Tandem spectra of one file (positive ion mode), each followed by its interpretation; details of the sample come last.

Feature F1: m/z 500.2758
- large (over 40%): 177.055 [C10H9O3+]; 500.276 [C27H38N3O6+ precursor]; 234.113 [C13H16NO3+]
- medium (10 to 40%): 145.029 [C9H5O2+]; 324.228 [C17H30N3O3+ loss of C10H8O3]; 307.202 [C17H27N2O3+ loss of C10H11NO3]; 250.144 [C14H20NO3+]
- small (up to 10%): 72.082 [C4H10N+]; 112.112 [C7H14N+]; 137.060 [C8H9O2+]; 117.034; 155.118; 179.071; 129.139; 149.060; 58.066; 84.081
Best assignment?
C27H38N3O6+; most likely C27H37N3O6 as [M+H]+. No structure assigned. Confidence 0.98. CE 27.5.
Ranked candidates for C27H37N3O6 [M+H]+: COc1cc(C=CC(=O)NCCCNCCCCNC(=O)CCc2ccc(O)c(OC)c2)ccc1O (in silico) (0.13); COc1cc(C=CC(=O)NCCCN(CCCCN)C(=O)CCc2ccc(O)c(OC)c2)ccc1O (in silico) (0.05); none of these (0.82)

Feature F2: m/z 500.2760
- large (over 40%): 177.055 [C10H9O3+]; 500.276 [C27H38N3O6+ precursor]; 234.112 [C13H16NO3+]
- medium (10 to 40%): 145.029 [C9H5O2+]; 324.228 [C17H30N3O3+ loss of C10H8O3]
- small (up to 10%): 307.201 [C17H27N2O3+ loss of C10H11NO3]; 250.144 [C14H20NO3+]; 72.082 [C4H10N+]; 137.060 [C8H9O2+]; 155.118 [C8H15N2O+]; 184.073; 104.108; 112.112; 450.228; 86.097; 117.033; 179.070; 84.081; 129.139; 267.171
Which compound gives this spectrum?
C27H38N3O6+; most likely C27H37N3O6 as [M+H]+. No structure assigned. Confidence 0.98. CE 27.5.
Ranked candidates for C27H37N3O6 [M+H]+: COc1cc(C=CC(=O)NCCCNCCCCNC(=O)CCc2ccc(O)c(OC)c2)ccc1O (in silico) (0.13); COc1cc(C=CC(=O)NCCCN(CCCCN)C(=O)CCc2ccc(O)c(OC)c2)ccc1O (in silico) (0.05); none of these (0.82)

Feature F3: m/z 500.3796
- large (over 40%): 89.060 [C4H9O2+]; 483.355 [C24H51O9+ loss of NH3]
- medium (10 to 40%): 133.086 [C6H13O3+]; 500.380 [C24H54NO9+ precursor]; 71.086 [C5H11+]; 57.071 [C4H9+]; 371.229 [C16H35O9+ loss of C8H19N]
- small (up to 10%): 177.113 [C8H17O4+]; 195.003; 67.933
Identity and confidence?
C24H54NO9+; most likely C24H50O9 as [M+NH4]+. No structure assigned. Confidence 0.95. CE 27.5.
Ranked candidates for C24H50O9 [M+NH4]+: CCCCCCCCOCCOCCOCCOCCOCCOCCOCCOCCO (0.30); CCCCC(CC)COCCOCCOCCOCCOCCOCCOCCOCCO (0.03); none of these (0.67)

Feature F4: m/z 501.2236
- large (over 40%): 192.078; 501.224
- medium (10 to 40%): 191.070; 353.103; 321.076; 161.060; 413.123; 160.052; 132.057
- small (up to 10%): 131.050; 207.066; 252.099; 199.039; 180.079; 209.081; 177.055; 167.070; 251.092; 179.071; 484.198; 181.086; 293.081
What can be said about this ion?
No annotation. CE 27.5.

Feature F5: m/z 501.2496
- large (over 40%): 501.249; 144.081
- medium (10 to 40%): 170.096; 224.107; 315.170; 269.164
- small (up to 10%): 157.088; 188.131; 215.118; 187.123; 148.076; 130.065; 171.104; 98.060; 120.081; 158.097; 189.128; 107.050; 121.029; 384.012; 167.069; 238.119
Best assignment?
No confident match or formula. CE 27.5.

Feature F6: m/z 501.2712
- large (over 40%): 163.039 [C9H7O3+]; 501.271 [C26H37N4O6+ precursor]; 72.082 [C4H10N+]; 234.113 [C13H16NO3+]
- medium (10 to 40%): 89.108 [C4H13N2+]; 251.139 [C13H19N2O3+]
- small (up to 10%): 145.029; 135.044; 115.087; 98.061; 233.128; 484.243
Identity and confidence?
Ion formula C26H37N4O6+; adduct and structure open. Likely class: Cinnamic acids and derivatives. Confidence 0.97. CE 27.5.
Ranked candidates for C13H18N2O3 [2M+H]+: Caffeoyl putrescin, NCCCCNC(=O)C=Cc1ccc(O)c(O)c1 (0.30); none of these (0.70)

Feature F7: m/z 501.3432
- large (over 40%): 114.128 [C7H16N+]
- medium (10 to 40%): 501.344 [C28H45N4O4+ precursor]
- small (up to 10%): 85.089; 58.066; 69.071
Identity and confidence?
Ion formula C28H45N4O4+; adduct and structure open. Likely class: Carboxylic acids and derivatives. Confidence 0.98. CE 27.5.

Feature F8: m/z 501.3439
- large (over 40%): 114.128 [C7H16N+]
- medium (10 to 40%): 501.344 [C28H45N4O4+ precursor]
- small (up to 10%): 85.089; 58.066; 69.071
Identity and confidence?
Ion formula C28H45N4O4+; adduct and structure open. Likely class: Carboxylic acids and derivatives. Confidence 0.98. CE 27.5.

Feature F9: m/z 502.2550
- large (over 40%): 502.254 [C26H36N3O7+ precursor]; 193.050 [C10H9O4+]
- medium (10 to 40%): 250.107 [C13H16NO4+]; 310.212 [C16H28N3O3+ loss of C10H8O4]; 293.186 [C16H25N2O3+]; 236.128 [C13H18NO3+]; 178.026
- small (up to 10%): 112.112 [C7H14N+]; 72.082 [C4H10N+]; 165.054 [C9H9O3+]; 222.113 [C12H16NO3+]; 123.044; 220.097; 163.039; 155.118; 58.066; 253.154; 129.139; 84.081; 150.031; 147.044; 218.082
Best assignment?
C26H36N3O7+; most likely C26H35N3O7 as [M+H]+. No structure assigned. Confidence 0.96. CE 27.5.
Ranked candidates for C26H35N3O7 [M+H]+: COc1c(O)ccc(C=CC(=O)NCCCNCCCCNC(=O)CCc2ccc(O)c(O)c2)c1O (in silico) (0.11); COc1cc(C=CC(=O)NCCCNCCCCNC(=O)CCc2ccc(O)c(O)c2)cc(O)c1O (in silico) (0.04); none of these (0.85)

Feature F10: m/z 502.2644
- large (over 40%): 109.102 [C8H13+]; 219.174 [C15H23O+]
- medium (10 to 40%): 201.164 [C15H21+]; 145.101 [C11H13+]; 105.070 [C8H9+]; 85.029 [C4H5O2+]; 67.055 [C5H7+]; 147.117 [C11H15+]; 159.117 [C12H15+]; 127.039 [C6H7O3+]
- small (up to 10%): 81.071 [C6H9+]; 93.071 [C7H9+]; 107.086 [C8H11+]; 131.086 [C10H11+]; 119.086 [C9H11+]; 105.019 [C3H5O4+]; 71.050 [C4H7O+]; 121.101 [C9H13+]; 203.180 [C15H23+]; 95.086 [C7H11+]; 133.102 [C10H13+]; 159.029 [C6H7O5+]
Annotation?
C24H40NO10+; most likely C24H36O10 as [M+NH4]+. No structure assigned. Confidence 0.96. CE 27.5.

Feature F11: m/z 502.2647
- large (over 40%): 201.164 [C15H21+]; 114.128; 85.029 [C4H5O2+]; 127.039 [C6H7O3+]
- medium (10 to 40%): 145.101 [C11H13+]; 219.175 [C15H23O+]; 97.029 [C5H5O2+]; 105.019 [C3H5O4+]; 81.034 [C5H5O+]; 109.029 [C6H5O2+]; 159.029 [C6H7O5+]; 159.117 [C12H15+]; 87.008 [C3H3O3+]; 115.132; 467.230 [C24H35O9+ loss of H2O + NH3]; 145.050 [C6H9O4+]; 109.102 [C8H13+]; 99.045 [C5H7O2+]; 69.034 [C4H5O+]; 231.050 [C9H11O7+]; 131.086 [C10H11+]
- small (up to 10%): 135.117 [C10H15+]
What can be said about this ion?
Ion formula C24H40NO10+; adduct and structure open. Confidence 1.00. CE 27.5.

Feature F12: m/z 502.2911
- large (over 40%): 236.128 [C13H18NO3+]; 502.291 [C27H40N3O6+ precursor]; 137.060 [C8H9O2+]
- medium (10 to 40%): 179.070 [C10H11O3+]; 100.076 [C5H10NO+]
- small (up to 10%): 72.082 [C4H10N+]; 250.144 [C14H20NO3+]; 112.112; 178.086; 307.202; 484.282; 58.066
What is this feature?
Ion formula C27H40N3O6+; adduct and structure open. Confidence 1.00. CE 27.5.

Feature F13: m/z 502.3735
- large (over 40%): 485.348 [C27H49O7+ loss of NH3]; 89.060; 236.149 [C10H22NO5+]; 474.378 [C26H52NO6+ loss of CO]; 121.065 [C8H9O+]; 144.102 [C7H14NO2+]
- medium (10 to 40%): 359.206 [C18H31O7+ loss of C9H21N]; 71.086 [C5H11+]; 502.375 [C27H52NO7+ precursor]; 85.102 [C6H13+]; 57.071 [C4H9+]; 133.086; 165.091 [C10H13O2+]; 147.081 [C10H11O+]
- small (up to 10%): 93.070 [C7H9+]; 58.066 [C3H8N+]; 291.232; 247.206 [C17H27O+]; 134.011; 237.152; 177.113; 220.048
Annotation?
Ion formula C27H52NO7+; adduct and structure open. Confidence 0.90. CE 27.5.

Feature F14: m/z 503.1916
- large (over 40%): 137.060 [C8H9O2+]
- medium (10 to 40%): 311.128 [C19H19O4+ loss of C7H12O6]; 175.076 [C11H11O2+]; 323.128 [C20H19O4+ loss of C6H12O6]; 251.107 [C17H15O2+]; 161.060 [C10H9O2+]; 279.102 [C18H15O3+]
- small (up to 10%): 187.075 [C12H11O2+]; 236.128; 219.081 [C16H11O+]; 237.132; 199.075 [C13H11O2+]; 291.102 [C19H15O3+]; 231.081 [C17H11O+]; 85.029 [C4H5O2+]; 247.074; 263.105; 133.065 [C9H9O+]; 219.173; 105.070 [C8H9+]; 147.080 [C10H11O+]; 179.071
Best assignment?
[M+H-H2O]+ of Dehydrodiconiferyl alcohol 4-O-beta-D-glucopyranoside (C26H32O11); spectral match. COc1cc(C2Oc3c(OC)cc(C=CCO)cc3C2CO)ccc1OC1OC(CO)C(O)C(O)C1O Isomers are not excluded. CE 27.5.

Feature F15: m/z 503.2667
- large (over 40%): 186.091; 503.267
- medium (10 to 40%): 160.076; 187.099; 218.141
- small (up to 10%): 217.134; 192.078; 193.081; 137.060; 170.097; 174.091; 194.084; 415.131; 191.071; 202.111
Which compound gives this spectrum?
No annotation. CE 27.5.

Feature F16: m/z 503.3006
- large (over 40%): 177.055 [C10H9O3+]; 145.029 [C9H5O2+]
- medium (10 to 40%): 503.300 [C29H43O7+ precursor]
- small (up to 10%): 81.071 [C6H9+]; 95.086 [C7H11+]; 117.034; 67.055; 69.071; 149.060; 109.101; 93.070
Annotation?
Ion formula C29H43O7+; adduct and structure open. Confidence 0.96. CE 27.5.

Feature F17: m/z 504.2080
- large (over 40%): 120.081 [C8H10N+]; 166.086 [C9H12NO2+]
- small (up to 10%): 131.049; 149.060; 303.108; 85.029; 103.055; 127.039; 105.019; 69.034
Best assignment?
Tentative composition C22H34NO12+. Likely class: Carboxylic acids and derivatives. Confidence 0.77. CE 27.5.

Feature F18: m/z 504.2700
- large (over 40%): 504.270 [C26H38N3O7+ precursor]; 222.113 [C12H16NO3+]; 252.123 [C13H18NO4+]; 153.055 [C8H9O3+]
- medium (10 to 40%): 100.076 [C5H10NO+]; 165.055 [C9H9O3+]; 123.044 [C7H7O2+]
- small (up to 10%): 72.082 [C4H10N+]; 266.139 [C14H20NO4+]; 112.113 [C7H14N+]; 236.128 [C13H18NO3+]; 195.065 [C10H11O4+]; 293.186 [C16H25N2O3+]; 58.066; 114.092; 221.129; 310.210; 70.066; 137.060; 237.098; 84.081; 486.259
Which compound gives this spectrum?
C26H38N3O7+; most likely C26H37N3O7 as [M+H]+. No structure assigned. Confidence 0.99. CE 27.5.
Ranked candidates for C26H37N3O7 [M+H]+: COc1cc(CCC(=O)NCCCCNCCCNC(=O)CCc2ccc(O)c(O)c2)cc(O)c1O (in silico) (0.07); COc1c(O)ccc(CCC(=O)NCCCCNCCCNC(=O)CCc2ccc(O)c(O)c2)c1O (in silico) (0.03); COc1cc(O)c(CCC(=O)NCCCCNCCCNC(=O)CCc2ccc(O)c(O)c2)cc1O (in silico) (0.03); none of these (0.87)

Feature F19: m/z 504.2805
- large (over 40%): 93.071 [C7H9+]; 109.102 [C8H13+]; 203.180 [C15H23+]; 147.117 [C11H15+]; 81.071 [C6H9+]; 105.070 [C8H9+]
- medium (10 to 40%): 135.117 [C10H15+]; 107.086 [C8H11+]; 95.086 [C7H11+]; 121.102 [C9H13+]; 119.086 [C9H11+]; 111.081 [C7H11O+]; 91.055 [C7H7+]; 221.191 [C15H25O+]; 133.101 [C10H13+]; 123.117 [C9H15+]; 161.133 [C12H17+]; 69.071 [C5H9+]
- small (up to 10%): 67.055 [C5H7+]; 97.102 [C7H13+]; 55.055 [C4H7+]; 79.055
Identity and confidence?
C24H42NO10+; most likely C24H38O10 as [M+NH4]+. No structure assigned. Confidence 0.98. CE 27.5.

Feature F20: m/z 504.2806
- large (over 40%): 203.180 [C15H23+]
- medium (10 to 40%): 95.086 [C7H11+]; 81.071 [C6H9+]; 147.117 [C11H15+]; 109.102 [C8H13+]; 107.086 [C8H11+]; 85.029 [C4H5O2+]; 105.070 [C8H9+]; 163.148 [C12H19+]; 119.086 [C9H11+]; 105.019 [C3H5O4+]; 127.039 [C6H7O3+]; 133.101 [C10H13+]; 93.070 [C7H9+]; 221.190 [C15H25O+]; 121.101 [C9H13+]
- small (up to 10%): 161.133 [C12H17+]; 87.008 [C3H3O3+]; 97.029 [C5H5O2+]; 69.034 [C4H5O+]; 231.050 [C9H11O7+]; 67.055 [C5H7+]
Which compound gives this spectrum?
C24H42NO10+; most likely C24H38O10 as [M+NH4]+. No structure assigned. Confidence 0.99. CE 27.5.

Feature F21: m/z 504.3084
- large (over 40%): 363.289 [C23H39O3+ loss of C2H8NO4P]; 504.308 [C25H47NO7P+ precursor]; 486.298 [C25H45NO6P+ loss of H2O]
- medium (10 to 40%): 62.061 [C2H8NO+]; 81.071 [C6H9+]; 95.086 [C7H11+]; 93.070 [C7H9+]; 121.101 [C9H13+]; 67.055 [C5H7+]; 107.086 [C8H11+]; 98.984 [H4O4P+]; 69.071 [C5H9+]; 332.294 [C22H38NO+ loss of C3H9O6P]
- small (up to 10%): 97.065 [C6H9O+]; 119.086 [C9H11+]; 79.055 [C6H7+]; 109.102 [C8H13+]; 289.252; 91.054 [C7H7+]; 83.086 [C6H11+]; 129.055 [C6H9O3+]; 145.102 [C11H13+]
What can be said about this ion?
LPE 20:3, C25H46NO7P, [M+H]+; lysophosphatidylethanolamine by its class-specific fragments. CE 27.5.

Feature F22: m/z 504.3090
- large (over 40%): 363.290 [C23H39O3+ loss of C2H8NO4P]
- medium (10 to 40%): 81.071 [C6H9+]; 95.086 [C7H11+]; 67.055 [C5H7+]; 121.101 [C9H13+]; 93.070 [C7H9+]; 107.086 [C8H11+]
- small (up to 10%): 79.055 [C6H7+]; 129.055 [C6H9O3+]; 109.102 [C8H13+]; 69.071 [C5H9+]; 135.117 [C10H15+]; 55.055 [C4H7+]; 57.034 [C3H5O+]; 131.086 [C10H11+]; 91.055 [C7H7+]; 119.086 [C9H11+]; 97.065; 105.070; 133.101; 504.308 [C25H47NO7P+ precursor]; 145.101
Best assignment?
Lipid: LPE 20:3 (C25H46NO7P, [M+H]+). The chain is known only by its carbons and double bonds. CE 27.5.

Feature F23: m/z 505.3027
- large (over 40%): 505.302 [C26H41N4O6+ precursor]; 72.082 [C4H10N+]
- medium (10 to 40%): 248.128 [C14H18NO3+]; 265.155 [C14H21N2O3+]; 86.097 [C5H12N+]; 231.102 [C14H15O3+]; 202.123 [C13H16NO+]; 197.165 [C11H21N2O+]
- small (up to 10%): 141.102 [C7H13N2O+]; 189.091 [C12H13O2+]; 378.239 [C20H32N3O4+ loss of C6H9NO2]; 84.082 [C5H10N+]; 112.076 [C6H10NO+]; 152.144 [C10H18N+]; 364.223 [C19H30N3O4+ loss of C7H11NO2]; 225.160 [C12H21N2O2+]; 477.307 [C25H41N4O5+ loss of CO]; 347.195; 206.081 [C11H12NO3+]; 154.159 [C10H20N+]; 55.055 [C4H7+]; 185.165 [C10H21N2O+]
Identity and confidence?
C26H41N4O6+; most likely C26H40N4O6 as [M+H]+. No structure assigned. Confidence 0.95. CE 27.5.

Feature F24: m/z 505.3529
- large (over 40%): 177.055 [C10H9O3+]
- medium (10 to 40%): 333.298; 145.029 [C9H5O2+]; 195.003
- small (up to 10%): 81.071 [C6H9+]; 95.086 [C7H11+]; 195.065 [C10H11O4+]; 109.102 [C8H13+]; 69.070 [C5H9+]; 67.055 [C5H7+]; 377.660; 389.868; 83.086 [C6H11+]; 98.061
What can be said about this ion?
Ion formula C30H49O6+; adduct and structure open. Confidence 0.95. CE 27.5.
Ranked candidates: COc1cc(C=CC(=O)OCCCCCCCCCCCCCCCCCCCC(=O)O)ccc1O as [M+H]+ (in silico) (0.05); CCCCCCCCCCCCCCCCC(O)C(O)C(O)COC(=O)C=Cc1ccc(O)c(OC)c1 as [M+H-H2O]+ (0.05); none of these (0.90)

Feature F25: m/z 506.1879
- large (over 40%): 147.044 [C9H7O2+]; 165.055 [C9H9O3+]; 85.029 [C4H5O2+]; 123.044 [C7H7O2+]
- medium (10 to 40%): 145.050 [C6H9O4+]; 127.039 [C6H7O3+]; 97.029 [C5H5O2+]; 103.055 [C8H7+]
- small (up to 10%): 69.034 [C4H5O+]; 163.039 [C9H7O3+]; 70.066; 163.060 [C6H11O5+]; 109.029 [C6H5O2+]; 121.065 [C8H9O+]; 188.071 [C11H10NO2+]; 72.082; 325.110; 189.074; 99.045 [C5H7O2+]; 222.113 [C12H16NO3+]; 84.081; 61.029
Identity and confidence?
C21H32NO13+; most likely C21H28O13 as [M+NH4]+. No structure assigned. Confidence 0.92. CE 27.5.
Ranked candidates for C21H28O13 [M+NH4]+: O=C(C=Cc1ccc(OC2OC(CO)C(O)C(O)C2O)cc1)OC1OC(CO)C(O)C(O)C1O (in silico) (0.20); none of these (0.80)

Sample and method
Source given for the study: Selaginella moellendorffii
MS platform: Q Exactive
Study: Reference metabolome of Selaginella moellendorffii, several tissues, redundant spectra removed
